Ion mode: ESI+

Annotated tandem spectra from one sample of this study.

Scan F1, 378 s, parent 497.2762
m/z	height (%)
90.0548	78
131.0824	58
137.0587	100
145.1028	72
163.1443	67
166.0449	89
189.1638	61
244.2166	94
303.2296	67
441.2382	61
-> Unassigned.

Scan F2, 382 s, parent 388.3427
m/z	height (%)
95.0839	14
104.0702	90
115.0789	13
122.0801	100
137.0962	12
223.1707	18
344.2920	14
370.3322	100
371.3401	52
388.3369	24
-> C22H46NO4+; most likely C22H45NO4 as [M+H]+. No structure assigned. Confidence 0.94.
Peaks:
  104.0702 C4H10NO2+
  122.0801 C4H12NO3+
  137.0962 C9H13O+
  370.3322 C22H44NO3+ loss of H2O
  388.3369 precursor

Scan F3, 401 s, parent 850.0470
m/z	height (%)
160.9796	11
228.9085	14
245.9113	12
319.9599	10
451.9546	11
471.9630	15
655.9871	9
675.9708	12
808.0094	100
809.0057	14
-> Not annotated.

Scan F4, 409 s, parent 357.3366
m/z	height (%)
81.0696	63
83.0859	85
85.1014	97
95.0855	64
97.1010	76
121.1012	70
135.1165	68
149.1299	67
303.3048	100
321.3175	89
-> C22H45O3+; most likely C22H44O3 as [M+H]+. No structure assigned. Likely class: Fatty Acyls. Confidence 0.98.
Possible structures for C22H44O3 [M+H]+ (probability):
  22-hydroxydocosanoate, O=C(O)CCCCCCCCCCCCCCCCCCCCCO: 31%
  9-hydroxydocosanoic acid, CCCCCCCCCCCCCC(O)CCCCCCCC(=O)O: 3%
  none of these: 66%
Peaks:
  81.0696 C6H9+
  83.0859 C6H11+
  85.1014 C6H13+
  95.0855 C7H11+
  97.1010 C7H13+
  121.1012 C9H13+
  135.1165 C10H15+
  303.3048 C22H39+ loss of 3 H2O

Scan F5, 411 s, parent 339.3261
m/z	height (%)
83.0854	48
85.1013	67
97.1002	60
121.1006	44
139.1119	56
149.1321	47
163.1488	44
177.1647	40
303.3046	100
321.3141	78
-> The ion is C22H43O2+. Likely class: Fatty Acyls. Confidence 1.00.
Peaks:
  83.0854 C6H11+
  85.1013 C6H13+
  97.1002 C7H13+
  121.1006 C9H13+
  139.1119 C9H15O+
  149.1321 C11H17+
  303.3046 C22H39+ loss of 2 H2O
  321.3141 C22H41O+ loss of H2O

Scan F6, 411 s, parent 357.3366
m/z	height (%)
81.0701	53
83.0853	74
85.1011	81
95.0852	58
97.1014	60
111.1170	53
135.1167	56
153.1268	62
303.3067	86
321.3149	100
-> C22H45O3+; most likely C22H44O3 as [M+H]+. No structure assigned. Confidence 0.98.
Possible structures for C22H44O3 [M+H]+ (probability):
  22-hydroxydocosanoate, O=C(O)CCCCCCCCCCCCCCCCCCCCCO: 31%
  9-hydroxydocosanoic acid, CCCCCCCCCCCCCC(O)CCCCCCCC(=O)O: 3%
  none of these: 66%
Peaks:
  81.0701 C6H9+
  83.0853 C6H11+
  85.1011 C6H13+
  95.0852 C7H11+
  97.1014 C7H13+
  111.1170 C8H15+
  135.1167 C10H15+
  153.1268 C10H17O+
  321.3149 C22H41O+ loss of 2 H2O

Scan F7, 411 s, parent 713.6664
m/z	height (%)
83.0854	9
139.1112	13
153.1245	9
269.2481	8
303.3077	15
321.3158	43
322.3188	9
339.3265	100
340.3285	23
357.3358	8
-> The ion is C44H89O6+. Likely class: Fatty Acyls. Confidence 0.97.
Peaks:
  83.0854 C6H11+
  139.1112 C9H15O+
  321.3158 C22H41O+
  339.3265 C22H43O2+
  357.3358 C22H45O3+

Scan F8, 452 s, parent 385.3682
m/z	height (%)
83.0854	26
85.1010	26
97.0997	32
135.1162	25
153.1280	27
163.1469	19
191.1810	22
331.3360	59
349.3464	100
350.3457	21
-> C24H49O3+; most likely C24H48O3 as [M+H]+. No structure assigned. Likely class: Fatty Acyls. Confidence 0.93.
Possible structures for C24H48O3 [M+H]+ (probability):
  24-hydroxytetracosanoate, O=C(O)CCCCCCCCCCCCCCCCCCCCCCCO: 32%
  17-hydroxytetracosanoic acid, CCCCCCCC(O)CCCCCCCCCCCCCCCC(=O)O: 3%
  none of these: 65%
Peaks:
  83.0854 C6H11+
  85.1010 C6H13+
  135.1162 C10H15+
  153.1280 C10H17O+
  163.1469 C12H19+
  331.3360 C24H43+ loss of 3 H2O
  349.3464 C24H45O+ loss of 2 H2O
